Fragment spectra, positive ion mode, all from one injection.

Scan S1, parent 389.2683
strong (>30%): 145.1003 [C11H13+] 147.1157 [C11H15+] 199.1468 [C15H19+] 213.1628 [C16H21+] 325.2515 [C23H33O+ loss of CH2O2 + H2O]
medium (5-30%): 159.1159 [C12H15+] 161.1311 [C12H17+] 215.1787 [C16H23+] 307.2412 [C23H31+ loss of CH6O4] 353.2480
Identity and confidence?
Ion formula C24H37O4+; adduct and structure open. Retention 340 s.

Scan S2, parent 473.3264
strong (>30%): 119.0836 [C9H11+] 147.1162 [C11H15+] 149.0945 159.1154 [C12H15+] 161.1318 [C12H17+] 173.1310 [C13H17+] 175.1467 [C13H19+] 187.1468 [C14H19+] 201.1617 [C15H21+] 233.1517
Annotation?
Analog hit: ilexgeninA | CC1CCC2(C(=O)O)CCC3(C)C(=CCC4C5(C)CCC(O)C(C)(C(=O)O)C5CCC43C)C2C1(C)O | [M+H]+ | delta -30.0106 | -CH2O. 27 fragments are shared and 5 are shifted. That gives C29H44O5 ([M+H]+). The scaffold is a hypothesis. Retention 315 s.

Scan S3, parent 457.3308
strong (>30%): 119.0840 [C9H11+] 133.1002 [C10H13+] 161.1307 [C12H17+] 163.1467 [C12H19+] 173.1312 [C13H17+] 175.1461 [C13H19+] 185.1314 [C14H17+] 187.1458 [C14H19+] 189.1630 [C14H21+] 199.1465 [C15H19+]
What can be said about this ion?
Ion C29H45O4+, likely [M+H]+ of C29H44O4; structure open. Retention 319 s.
Chance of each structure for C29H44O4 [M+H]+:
  30-Norhederagenin, C=C1CCC2(C(=O)O)CCC3(C)C(=CCC4C5(C)CCC(O)C(C)(CO)C5CCC43C)C2C1 (17%)
  not listed (83%)

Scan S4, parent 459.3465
strong (>30%): 145.0995 [C11H13+] 161.1311 [C12H17+] 173.1310 [C13H17+] 175.1464 [C13H19+] 177.1622 [C13H21+] 187.1467 [C14H19+] 189.1620 [C14H21+] 201.1626 [C15H21+] 233.1521 [C15H21O2+] 247.1680 [C16H23O2+]
Identity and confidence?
Ion C29H47O4+, likely [M+H]+ of C29H46O4; structure open. Retention 396 s.

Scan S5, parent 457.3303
strong (>30%): 95.0838 [C7H11+] 149.0943 [C10H13O+] 155.0083 159.1160 [C12H15+] 161.1299 [C12H17+] 173.1312 [C13H17+] 175.1466 [C13H19+] 187.1472 [C14H19+] 189.1621 [C14H21+] 365.2802 [C26H37O+ loss of C3H8O3]
What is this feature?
Ion formula C29H45O4+; adduct and structure open. Retention 381 s.
Chance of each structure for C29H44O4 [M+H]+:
  30-Norhederagenin, C=C1CCC2(C(=O)O)CCC3(C)C(=CCC4C5(C)CCC(O)C(C)(CO)C5CCC43C)C2C1 (6%)
  CC1=C2C3=CCC4C5(C)CC(O)C(O)C(C)C5CCC4(C)C3(C)CCC2(C(=O)O)CCC1C (5%)
  not listed (89%)

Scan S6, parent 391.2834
strong (>30%): 133.0997 [C10H13+] 145.1004 [C11H13+] 159.1160 [C12H15+] 161.1310 [C12H17+] 355.2621 [C24H35O2+ loss of 2 H2O]
medium (5-30%): 199.1458 [C15H19+] 213.1628 [C16H21+] 337.2528 356.2649 373.2718 [C24H37O3+ loss of H2O]
Best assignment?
Ion formula C24H39O4+; adduct and structure open. Possibly formed in the source. Retention 327 s.

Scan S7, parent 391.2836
strong (>30%): 145.0997 [C11H13+] 309.2563 [C23H33+ loss of CH6O4] 355.2621 [C24H35O2+ loss of 2 H2O]
medium (5-30%): 149.1311 [C11H17+] 199.1469 [C15H19+] 201.1620 [C15H21+] 213.1628 [C16H21+] 215.1781 [C16H23+] 310.2601 337.2513 [C24H33O+ loss of 3 H2O]
Which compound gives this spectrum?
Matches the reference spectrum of 12-Ketolithocholic acid. Formula C24H38O4, ion [M+H]+, structure CC(CCC(=O)O)C1CCC2C3CCC4CC(O)CCC4(C)C3CC(=O)C12C. Retention 337 s.

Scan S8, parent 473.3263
strong (>30%): 121.1000 [C9H13+] 149.1307 [C11H17+] 159.1155 [C12H15+] 173.1311 [C13H17+] 175.1468 [C13H19+] 177.1622 [C13H21+] 187.1470 [C14H19+] 189.1623 [C14H21+] 193.1573 [C13H21O+] 409.3083 [C28H41O2+ loss of CH2O2 + H2O]
What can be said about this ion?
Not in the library, but it fragments like a known compound (C=C(C)C1CCC2(C(=O)O)CCC3(C)C(CCC4C5(C)CCC(=O)C(C)(C)C5C(O)CC43C)C12) offset by +1.9793 = +O -CH2. 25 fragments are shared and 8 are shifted. Likely C29H44O5, observed as [M+H]+. Treat the relationship as a lead only. Retention 378 s.

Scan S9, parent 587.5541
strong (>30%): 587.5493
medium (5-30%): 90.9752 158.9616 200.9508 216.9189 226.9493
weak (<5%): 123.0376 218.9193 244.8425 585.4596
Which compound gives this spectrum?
No annotation. Retention 643 s.

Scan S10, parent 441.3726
strong (>30%): 95.0844 [C7H11+] 121.0999 [C9H13+] 133.0996 [C10H13+] 135.1154 [C10H15+] 149.1310 [C11H17+] 161.1314 [C12H17+] 163.1470 [C12H19+] 175.1470 [C13H19+] 203.1784 [C15H23+] 229.1941 [C17H25+]
Best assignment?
Soyaspongenol C, C30H48O2, [M+H]+, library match (level 2). SMILES C1CC2(C)C=CC(C)(C)CC2C2=CCC3C4(C)CCC(O)C(C)(CO)C4CCC3(C)C12C. Retention 436 s.

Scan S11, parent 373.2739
strong (>30%): 145.0994 [C11H13+] 147.1154 [C11H15+] 199.1473 [C15H19+] 325.2515 [C23H33O+ loss of CH4O2]
medium (5-30%): 119.0833 [C9H11+] 133.1003 [C10H13+] 159.1144 [C12H15+] 197.1295 [C15H17+] 215.1777 [C16H23+] 307.2415 [C23H31+ loss of CH6O3]
Best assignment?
Ion formula C24H37O3+; adduct and structure open. Likely class: Steroids and steroid derivatives. Retention 340 s.

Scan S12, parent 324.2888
strong (>30%): 186.2192 [C12H28N+]
medium (5-30%): 81.0694 [C6H9+] 184.2054 [C12H26N+] 271.0910 306.2750 [C20H36NO+ loss of H2O]
Identity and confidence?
Ion formula C20H38NO2+; adduct and structure open. Retention 427 s.

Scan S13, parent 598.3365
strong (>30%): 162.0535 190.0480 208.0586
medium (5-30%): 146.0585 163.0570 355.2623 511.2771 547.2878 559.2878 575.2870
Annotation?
Unassigned. Retention 326 s.

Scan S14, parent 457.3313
strong (>30%): 413.2655 [C26H37O4+ loss of C3H8] 414.2694
medium (5-30%): 147.1150 [C11H15+] 161.1304 [C12H17+] 171.1158 [C13H15+] 173.1315 [C13H17+] 187.1450 [C14H19+] 189.1636 227.1781 [C17H23+] 233.1524 [C15H21O2+]
Identity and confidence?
Ion formula C29H45O4+; adduct and structure open. Retention 336 s.

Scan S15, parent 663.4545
strong (>30%): 439.2038 495.2651 [C30H40O4P+] 496.2694 551.3268 [C34H48O4P+]
medium (5-30%): 226.9496 311.2943 552.3304 607.3915 608.3945 663.4583
What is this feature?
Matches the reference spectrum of Tris(2,4-di-tert-butylphenyl)phosphate. Formula C42H63O4P, ion [M+H]+, structure CC(C)(C)c1ccc(OP(=O)(Oc2ccc(C(C)(C)C)cc2C(C)(C)C)Oc2ccc(C(C)(C)C)cc2C(C)(C)C)c(C(C)(C)C)c1. Retention 655 s.

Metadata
Organism: Mus musculus
Instrument: maXis
Method: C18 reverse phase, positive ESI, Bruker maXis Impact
Treatment: Salmonella infection
Sex: female
Extract: 50% methanol
Time: day 15
Material: feces
Health: healthy
Data set: SEED - Mouse Fecal Samples
Tags: mouse, fecal, CMI, SEED
